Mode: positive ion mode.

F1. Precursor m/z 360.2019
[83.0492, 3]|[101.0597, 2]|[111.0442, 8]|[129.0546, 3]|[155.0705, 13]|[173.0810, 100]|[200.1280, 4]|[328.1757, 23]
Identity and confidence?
Ion formula probably C17H30NO7+. Retention time: 6.3 min.
Peak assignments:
328.1757 C16H26NO6+ (CH4O lost)
173.0810 C8H13O4+
155.0705 C8H11O3+
111.0442 C6H7O2+

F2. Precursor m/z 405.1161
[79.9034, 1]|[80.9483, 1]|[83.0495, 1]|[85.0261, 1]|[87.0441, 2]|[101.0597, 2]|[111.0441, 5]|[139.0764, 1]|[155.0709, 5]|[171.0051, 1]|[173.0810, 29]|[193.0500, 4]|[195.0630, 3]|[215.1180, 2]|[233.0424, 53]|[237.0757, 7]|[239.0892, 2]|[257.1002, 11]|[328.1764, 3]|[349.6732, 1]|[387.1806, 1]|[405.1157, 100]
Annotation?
Likely formula C18H22O9 ([M+Na]+, ion C18H22NaO9+). Retention time: 6.4 min.
Peak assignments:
405.1157 precursor
257.1002 C10H18NaO6+
237.0757 C12H13O5+
233.0424 C10H10NaO5+
195.0630 C8H12NaO4+
193.0500 C10H9O4+
173.0810 C8H13O4+
155.0709 C8H11O3+
111.0441 C6H7O2+

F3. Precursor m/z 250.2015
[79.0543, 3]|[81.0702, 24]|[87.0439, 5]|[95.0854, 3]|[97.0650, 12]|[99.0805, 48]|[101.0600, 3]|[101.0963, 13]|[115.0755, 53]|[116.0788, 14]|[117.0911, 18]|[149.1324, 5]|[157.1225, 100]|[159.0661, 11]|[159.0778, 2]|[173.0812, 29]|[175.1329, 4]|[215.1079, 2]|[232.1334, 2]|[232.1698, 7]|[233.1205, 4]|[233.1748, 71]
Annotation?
Likely formula C12H24O4 ([M+NH4]+, ion C12H28NO4+). Retention time: 6.4 min.
Peak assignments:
233.1748 C12H25O4+ (NH3 lost)
175.1329 C9H19O3+ (C3H9NO lost)
157.1225 C9H17O2+ (C3H11NO2 lost)
149.1324 C11H17+
117.0911 C6H13O2+
115.0755 C6H11O2+
101.0963 C6H13O+
99.0805 C6H11O+
97.0650 C6H9O+
87.0439 C4H7O2+
81.0702 C6H9+

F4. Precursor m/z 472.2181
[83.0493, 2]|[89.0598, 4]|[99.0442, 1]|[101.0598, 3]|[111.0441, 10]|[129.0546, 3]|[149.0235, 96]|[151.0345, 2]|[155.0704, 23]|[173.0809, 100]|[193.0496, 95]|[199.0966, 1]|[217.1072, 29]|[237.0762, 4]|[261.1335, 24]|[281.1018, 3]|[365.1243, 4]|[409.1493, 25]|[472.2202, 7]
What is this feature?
Likely formula C22H30O10 ([M+NH4]+, ion C22H34NO10+). Retention time: 6.4 min.
Peak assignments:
472.2202 precursor
409.1493 C20H25O9+ (C2H9NO lost)
261.1335 C12H21O6+
237.0762 C12H13O5+
217.1072 C10H17O5+
193.0496 C10H9O4+
173.0809 C8H13O4+
155.0704 C8H11O3+
149.0235 C8H5O3+
111.0441 C6H7O2+

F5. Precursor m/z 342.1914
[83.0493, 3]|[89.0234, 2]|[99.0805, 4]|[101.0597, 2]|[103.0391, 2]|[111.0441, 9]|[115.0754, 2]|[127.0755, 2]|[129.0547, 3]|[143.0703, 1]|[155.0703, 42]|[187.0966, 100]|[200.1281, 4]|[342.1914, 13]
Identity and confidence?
The ion is C17H28NO6+. Retention time: 6.5 min.
Peak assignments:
342.1914 precursor
187.0966 C9H15O4+
155.0703 C8H11O3+
111.0441 C6H7O2+

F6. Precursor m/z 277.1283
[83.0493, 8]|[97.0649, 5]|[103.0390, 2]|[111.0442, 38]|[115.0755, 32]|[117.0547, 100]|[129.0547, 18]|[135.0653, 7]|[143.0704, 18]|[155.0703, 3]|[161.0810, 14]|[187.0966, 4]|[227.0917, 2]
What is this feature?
Likely formula C12H20O7 ([M+H]+, ion C12H21O7+). Retention time: 6.5 min.
Peak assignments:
187.0966 C9H15O4+ (C3H6O3 lost)
161.0810 C7H13O4+
143.0704 C7H11O3+
135.0653 C5H11O4+
129.0547 C6H9O3+
117.0547 C5H9O3+
115.0755 C6H11O2+
111.0442 C6H7O2+
97.0649 C6H9O+
83.0493 C5H7O+

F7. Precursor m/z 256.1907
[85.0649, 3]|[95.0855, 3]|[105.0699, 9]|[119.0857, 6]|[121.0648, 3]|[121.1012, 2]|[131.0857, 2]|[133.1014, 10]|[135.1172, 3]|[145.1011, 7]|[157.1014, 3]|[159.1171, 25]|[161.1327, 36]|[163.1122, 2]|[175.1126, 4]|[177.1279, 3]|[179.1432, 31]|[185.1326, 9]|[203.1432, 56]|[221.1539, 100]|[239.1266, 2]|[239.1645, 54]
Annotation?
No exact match. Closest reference: Oxandrolone, CC12COC(=O)CC1CCC1C2CCC2(C)C1CCC2(C)O ([M+NH4]+ 324.2533), shifted by -68.0626 (-C5H8). So [M+NH4]+ of C14H22O3. The formula is firmer than the structure. Retention time: 6.5 min.
Peak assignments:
239.1645 C14H23O3+ (NH3 lost)
221.1539 C14H21O2+ (H2O + NH3 lost)
203.1432 C14H19O+ (2 H2O + NH3 lost)
185.1326 C14H17+ (H9NO3 lost)
161.1327 C12H17+ (C2H9NO3 lost)
159.1171 C12H15+ (C2H11NO3 lost)
135.1172 C10H15+
133.1014 C10H13+
121.1012 C9H13+
119.0857 C9H11+
105.0699 C8H9+
95.0855 C7H11+

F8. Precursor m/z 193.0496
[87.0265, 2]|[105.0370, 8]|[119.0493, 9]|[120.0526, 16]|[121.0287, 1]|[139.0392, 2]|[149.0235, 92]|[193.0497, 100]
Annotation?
The ion is C10H9O4+. Retention time: 6.7 min.
Peak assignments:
193.0497 precursor
149.0235 C8H5O3+ (C2H4O lost)
119.0493 C8H7O+ (C2H2O3 lost)

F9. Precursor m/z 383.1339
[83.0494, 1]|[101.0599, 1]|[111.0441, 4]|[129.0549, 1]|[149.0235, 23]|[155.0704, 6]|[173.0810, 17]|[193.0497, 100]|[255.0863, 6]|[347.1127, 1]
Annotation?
The ion is C18H23O9+. Retention time: 6.7 min.
Peak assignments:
255.0863 C12H15O6+
193.0497 C10H9O4+
173.0810 C8H13O4+
155.0704 C8H11O3+
149.0235 C8H5O3+

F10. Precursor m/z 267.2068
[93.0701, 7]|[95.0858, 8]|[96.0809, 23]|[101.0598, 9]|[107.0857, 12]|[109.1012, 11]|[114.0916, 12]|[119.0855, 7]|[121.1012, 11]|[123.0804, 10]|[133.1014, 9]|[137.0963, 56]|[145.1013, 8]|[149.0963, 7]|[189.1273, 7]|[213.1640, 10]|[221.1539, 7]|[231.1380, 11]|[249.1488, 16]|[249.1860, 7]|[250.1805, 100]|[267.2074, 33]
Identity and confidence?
The ion is C15H27N2O2+. Retention time: 6.7 min.
Peak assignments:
267.2074 precursor
250.1805 C15H24NO2+ (NH3 lost)
221.1539 C14H21O2+ (CH6N2 lost)
189.1273 C13H17O+ (C2H10N2O lost)
149.0963 C10H13O+
145.1013 C11H13+
137.0963 C9H13O+
133.1014 C10H13+
123.0804 C8H11O+
121.1012 C9H13+
119.0855 C9H11+
114.0916 C6H12NO+
109.1012 C8H13+
107.0857 C8H11+
101.0598 C5H9O2+
96.0809 C6H10N+
95.0858 C7H11+
93.0701 C7H9+

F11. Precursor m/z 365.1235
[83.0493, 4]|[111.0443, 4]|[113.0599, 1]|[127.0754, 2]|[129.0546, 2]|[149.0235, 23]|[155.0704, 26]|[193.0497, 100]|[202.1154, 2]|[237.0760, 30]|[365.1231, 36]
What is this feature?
The ion is C18H21O8+. Retention time: 6.7 min.
Peak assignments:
365.1231 precursor
237.0760 C12H13O5+
193.0497 C10H9O4+
155.0704 C8H11O3+
149.0235 C8H5O3+
111.0443 C6H7O2+

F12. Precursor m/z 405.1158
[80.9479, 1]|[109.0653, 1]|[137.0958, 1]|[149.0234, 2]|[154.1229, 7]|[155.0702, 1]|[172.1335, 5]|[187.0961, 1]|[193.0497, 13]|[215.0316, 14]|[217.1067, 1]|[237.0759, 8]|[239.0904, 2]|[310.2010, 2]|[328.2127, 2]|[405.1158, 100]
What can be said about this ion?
Likely formula C18H22O9 ([M+Na]+, ion C18H22NaO9+). Another ion of the same compound would help confirm this. Retention time: 6.8 min.
Peak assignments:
405.1158 precursor
237.0759 C12H13O5+
217.1067 C10H17O5+
215.0316 C10H8NaO4+
193.0497 C10H9O4+
155.0702 C8H11O3+
149.0234 C8H5O3+
109.0653 C7H9O+

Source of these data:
Source given for the study: environmental samples
Instrument: Q Exactive
Study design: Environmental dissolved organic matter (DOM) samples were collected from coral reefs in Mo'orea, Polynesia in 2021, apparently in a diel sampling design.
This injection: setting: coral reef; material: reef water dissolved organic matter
Dataset: Moorea2021 Diel PearlJam Recharge
